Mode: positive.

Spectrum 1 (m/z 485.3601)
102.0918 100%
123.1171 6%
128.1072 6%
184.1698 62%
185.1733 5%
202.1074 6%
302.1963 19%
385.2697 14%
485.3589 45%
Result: C26H49N2O6+; most likely C26H48N2O6 as [M+H]+. No structure assigned. tR 147 s.
Ranked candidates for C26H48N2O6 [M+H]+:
- CC1(C)CC(OC(=O)CCC(=O)OC2CC(C)(C)N(CCO)C(C)(C)C2)CC(C)(C)N1CCO: 0.49
- CCON1C(C)(C)CC(OC(=O)CCC(=O)OC2CC(C)(C)N(OCC)C(C)(C)C2)CC1(C)C: 0.05
- not listed: 0.46
Peaks:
- 102.0918 C5H12NO+
- 123.1171 C9H15+
- 128.1072 C7H14NO+
- 184.1698 C11H22NO+
- 202.1074 C9H16NO4+
- 302.1963 C15H28NO5+
- 385.2697 C20H37N2O5+
- 485.3589 precursor

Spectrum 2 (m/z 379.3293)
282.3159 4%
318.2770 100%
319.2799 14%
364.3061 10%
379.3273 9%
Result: No confident match or formula. tR 257 s.

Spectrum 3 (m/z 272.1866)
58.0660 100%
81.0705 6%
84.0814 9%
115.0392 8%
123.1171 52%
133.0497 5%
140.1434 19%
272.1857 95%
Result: C14H26NO4+; most likely C14H25NO4 as [M+H]+. No structure assigned. tR 165 s.
Ranked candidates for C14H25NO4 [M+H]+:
- COC(=O)CCC(=O)OC1CC(C)(C)NC(C)(C)C1: 0.25
- CC1(C)CC(OC(=O)CCCC(=O)O)CC(C)(C)N1: 0.23
- CC(CC(=O)OC1CC(C)(C)NC(C)(C)C1)C(=O)O: 0.04
- not listed: 0.48
Peaks:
- 58.0660 C3H8N+
- 81.0705 C6H9+
- 84.0814 C5H10N+
- 115.0392 C5H7O3+
- 123.1171 C9H15+
- 133.0497 C5H9O4+
- 140.1434 C9H18N+
- 272.1857 precursor

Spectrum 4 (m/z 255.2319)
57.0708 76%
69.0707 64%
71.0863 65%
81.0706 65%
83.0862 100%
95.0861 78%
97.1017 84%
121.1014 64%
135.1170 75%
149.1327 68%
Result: The ion is C16H31O2+. Class: Fatty Acyls. tR 257 s.
Peaks:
- 57.0708 C4H9+
- 69.0707 C5H9+
- 71.0863 C5H11+
- 81.0706 C6H9+
- 83.0862 C6H11+
- 95.0861 C7H11+
- 97.1017 C7H13+
- 121.1014 C9H13+
- 135.1170 C10H15+

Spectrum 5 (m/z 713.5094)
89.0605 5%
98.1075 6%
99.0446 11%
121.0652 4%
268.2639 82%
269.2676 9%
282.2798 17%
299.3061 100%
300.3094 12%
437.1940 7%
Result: No annotation. tR 244 s.

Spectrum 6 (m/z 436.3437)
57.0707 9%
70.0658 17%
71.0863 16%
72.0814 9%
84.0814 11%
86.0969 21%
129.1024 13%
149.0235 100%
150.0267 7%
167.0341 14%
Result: The ion is C26H46NO4+. Class: Benzene and substituted derivatives. tR 149 s.
Peaks:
- 57.0707 C4H9+
- 71.0863 C5H11+
- 149.0235 C8H5O3+
- 167.0341 C8H7O4+

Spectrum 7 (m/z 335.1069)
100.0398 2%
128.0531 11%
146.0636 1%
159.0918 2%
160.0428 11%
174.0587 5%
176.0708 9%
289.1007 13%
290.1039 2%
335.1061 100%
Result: Putatively Penicillin G (C16H18N2O4S, [M+H]+): CC1(C)SC2C(NC(=O)Cc3ccccc3)C(=O)N2C1C(=O)O. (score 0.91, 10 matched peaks). tR 168 s.
Peaks:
- 100.0398 C4H6NO2+
- 128.0531 C6H10NS+
- 146.0636 C6H12NOS+
- 159.0918 C10H11N2+
- 160.0428 C6H10NO2S+
- 174.0587 C7H12NO2S+
- 176.0708 C10H10NO2+
- 289.1007 C15H17N2O2S+ (CH2O2 lost)
- 335.1061 precursor

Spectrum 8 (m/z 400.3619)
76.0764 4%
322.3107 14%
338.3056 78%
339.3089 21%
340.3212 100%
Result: No confident match or formula. tR 229 s.

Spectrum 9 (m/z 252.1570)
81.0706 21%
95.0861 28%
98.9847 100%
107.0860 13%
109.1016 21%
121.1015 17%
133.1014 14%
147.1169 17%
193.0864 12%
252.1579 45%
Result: [M+Na]+ of C12H23NO3: Icaridin, CCC(C)OC(=O)N1CCCCC1CCO. This ion alone may not settle the call. tR 226 s.
Peaks:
- 81.0706 C6H9+
- 95.0861 C7H11+
- 107.0860 C8H11+
- 109.1016 C8H13+
- 121.1015 C9H13+
- 133.1014 C10H13+
- 147.1169 C11H15+
- 252.1579 precursor

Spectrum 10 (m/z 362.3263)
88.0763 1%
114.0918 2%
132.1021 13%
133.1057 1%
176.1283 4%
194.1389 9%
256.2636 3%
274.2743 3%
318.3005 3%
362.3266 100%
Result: C20H44NO4+; most likely C20H44NO4 as [M]+. No structure assigned. tR 222 s.
Ranked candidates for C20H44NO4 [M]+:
- CCCCCCCCCCCC[N+](CCO)(CCO)CCOCCO (in silico): 0.19
- not listed: 0.81
Peaks:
- 88.0763 C4H10NO+
- 114.0918 C6H12NO+
- 132.1021 C6H14NO2+
- 176.1283 C8H18NO3+
- 194.1389 C8H20NO4+
- 256.2636 C16H34NO+
- 274.2743 C16H36NO2+ (C4H8O2 lost)
- 318.3005 C18H40NO3+ (C2H4O lost)
- 362.3266 precursor

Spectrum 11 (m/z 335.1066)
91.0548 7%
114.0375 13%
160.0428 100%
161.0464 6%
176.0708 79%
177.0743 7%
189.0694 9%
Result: C16H18N2O4S, seen as [M+H]+. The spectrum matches Penicillin G, OC(=O)C1N2C(=O)C(NC(=O)Cc3ccccc3)C2SC1(C)C (MSI level 2). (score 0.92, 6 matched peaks). tR 205 s.
Peaks:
- 114.0375 C5H8NS+
- 160.0428 C6H10NO2S+
- 176.0708 C10H10NO2+
- 189.0694 C7H13N2O2S+

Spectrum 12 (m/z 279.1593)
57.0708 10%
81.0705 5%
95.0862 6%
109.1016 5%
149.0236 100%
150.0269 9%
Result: Formula C16H22O4, ion [M+H]+. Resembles Dibutyl phthalate (CCCCOC(=O)c1ccccc1C(=O)OCCCC) but not peak for peak; possibly an isomer. tR 256 s.
Peaks:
- 81.0705 C6H9+
- 95.0862 C7H11+
- 109.1016 C8H13+
- 149.0236 C8H5O3+

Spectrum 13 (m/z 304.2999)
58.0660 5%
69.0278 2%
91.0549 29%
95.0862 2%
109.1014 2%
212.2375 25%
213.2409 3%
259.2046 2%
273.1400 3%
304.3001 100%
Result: [M]+ of C21H38N: Benzododecinium, CCCCCCCCCCCC[N+](C)(C)Cc1ccccc1, or an isomer much like it. tR 249 s.
Ranked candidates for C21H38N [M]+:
- Benzododecinium, CCCCCCCCCCCC[N+](C)(C)Cc1ccccc1: 0.91
- not listed: 0.09
Peaks:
- 58.0660 C3H8N+
- 91.0549 C7H7+
- 95.0862 C7H11+
- 109.1014 C8H13+
- 212.2375 C14H30N+ (C7H8 lost)
- 304.3001 precursor

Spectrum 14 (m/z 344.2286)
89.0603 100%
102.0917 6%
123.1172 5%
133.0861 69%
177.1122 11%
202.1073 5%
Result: [M+NH4]+ of C14H30O8: heptaethylene glycol, OCCOCCOCCOCCOCCOCCOCCO. tR 159 s.
Ranked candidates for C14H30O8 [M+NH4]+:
- heptaethylene glycol, OCCOCCOCCOCCOCCOCCOCCO: 0.94
- not listed: 0.06
Peaks:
- 89.0603 C4H9O2+
- 123.1172 C9H15+
- 133.0861 C6H13O3+
- 177.1122 C8H17O4+

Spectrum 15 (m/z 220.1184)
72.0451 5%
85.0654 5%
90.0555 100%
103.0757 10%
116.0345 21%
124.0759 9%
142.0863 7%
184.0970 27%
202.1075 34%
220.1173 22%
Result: Putatively pantothenic acid (C9H17NO5, [M+H]+): CC(C)(CO)C(O)C(=O)NCCC(=O)O. tR 144 s.
Peaks:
- 72.0451 C3H6NO+
- 85.0654 C5H9O+
- 90.0555 C3H8NO2+
- 103.0757 C5H11O2+
- 116.0345 C4H6NO3+
- 124.0759 C7H10NO+ (C2H8O4 lost)
- 142.0863 C7H12NO2+ (C2H6O3 lost)
- 184.0970 C9H14NO3+ (2 H2O lost)
- 202.1075 C9H16NO4+ (H2O lost)
- 220.1173 precursor

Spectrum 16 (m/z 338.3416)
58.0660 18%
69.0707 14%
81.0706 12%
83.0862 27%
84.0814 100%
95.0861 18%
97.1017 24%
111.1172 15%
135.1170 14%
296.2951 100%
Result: The ion is C22H44NO+. tR 256 s.
Peaks:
- 58.0660 C3H8N+
- 69.0707 C5H9+
- 81.0706 C6H9+
- 83.0862 C6H11+
- 84.0814 C5H10N+
- 95.0861 C7H11+
- 97.1017 C7H13+
- 111.1172 C8H15+
- 135.1170 C10H15+
- 296.2951 C19H38NO+ (C3H6 lost)

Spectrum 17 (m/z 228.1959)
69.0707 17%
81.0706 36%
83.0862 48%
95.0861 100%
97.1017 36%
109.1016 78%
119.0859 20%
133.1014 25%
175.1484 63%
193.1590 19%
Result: The ion is C13H26NO2+. tR 219 s.
Peaks:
- 69.0707 C5H9+
- 81.0706 C6H9+
- 83.0862 C6H11+
- 95.0861 C7H11+
- 97.1017 C7H13+
- 109.1016 C8H13+
- 119.0859 C9H11+
- 133.1014 C10H13+ (C3H13NO2 lost)
- 175.1484 C13H19+ (2 H2O + NH3 lost)
- 193.1590 C13H21O+ (H2O + NH3 lost)

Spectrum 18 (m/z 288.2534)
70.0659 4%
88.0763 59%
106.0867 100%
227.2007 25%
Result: Neutral formula C16H33NO3 ([M+H]+); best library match Lauryl diethanolamide, SMILES CCCCCCCCCCCC(=O)N(CCO)CCO. The spectrum does not place double bonds or branches. tR 250 s.
Peaks:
- 70.0659 C4H8N+
- 88.0763 C4H10NO+
- 106.0867 C4H12NO2+
- 227.2007 C14H27O2+ (C2H7NO lost)

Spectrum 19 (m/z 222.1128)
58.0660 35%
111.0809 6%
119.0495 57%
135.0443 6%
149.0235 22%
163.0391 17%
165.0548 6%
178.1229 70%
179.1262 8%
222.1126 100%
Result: The ion is C12H16NO3+. tR 122 s.
Peaks:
- 58.0660 C3H8N+
- 111.0809 C7H11O+
- 119.0495 C8H7O+
- 135.0443 C8H7O2+ (C4H9NO lost)
- 149.0235 C8H5O3+ (C4H11N lost)
- 163.0391 C9H7O3+ (C3H9N lost)
- 165.0548 C9H9O3+ (C3H7N lost)
- 178.1229 C11H16NO+ (CO2 lost)
- 222.1126 precursor

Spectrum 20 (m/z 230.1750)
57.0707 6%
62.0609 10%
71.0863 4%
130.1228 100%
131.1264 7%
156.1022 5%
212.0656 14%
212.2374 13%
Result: Level 3: C12H23NO3 | [M+H]+ | Icaridin or isomer | CCC(C)OC(=O)N1CCCCC1CCO. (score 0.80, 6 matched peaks). tR 225 s.
Peaks:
- 130.1228 C7H16NO+
- 156.1022 C8H14NO2+ (C4H10O lost)

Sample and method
MS platform: Q Exactive Plus
Study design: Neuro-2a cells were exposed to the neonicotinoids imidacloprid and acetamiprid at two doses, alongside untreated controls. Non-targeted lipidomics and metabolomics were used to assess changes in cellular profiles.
This injection: run type: pooled QC
Dataset: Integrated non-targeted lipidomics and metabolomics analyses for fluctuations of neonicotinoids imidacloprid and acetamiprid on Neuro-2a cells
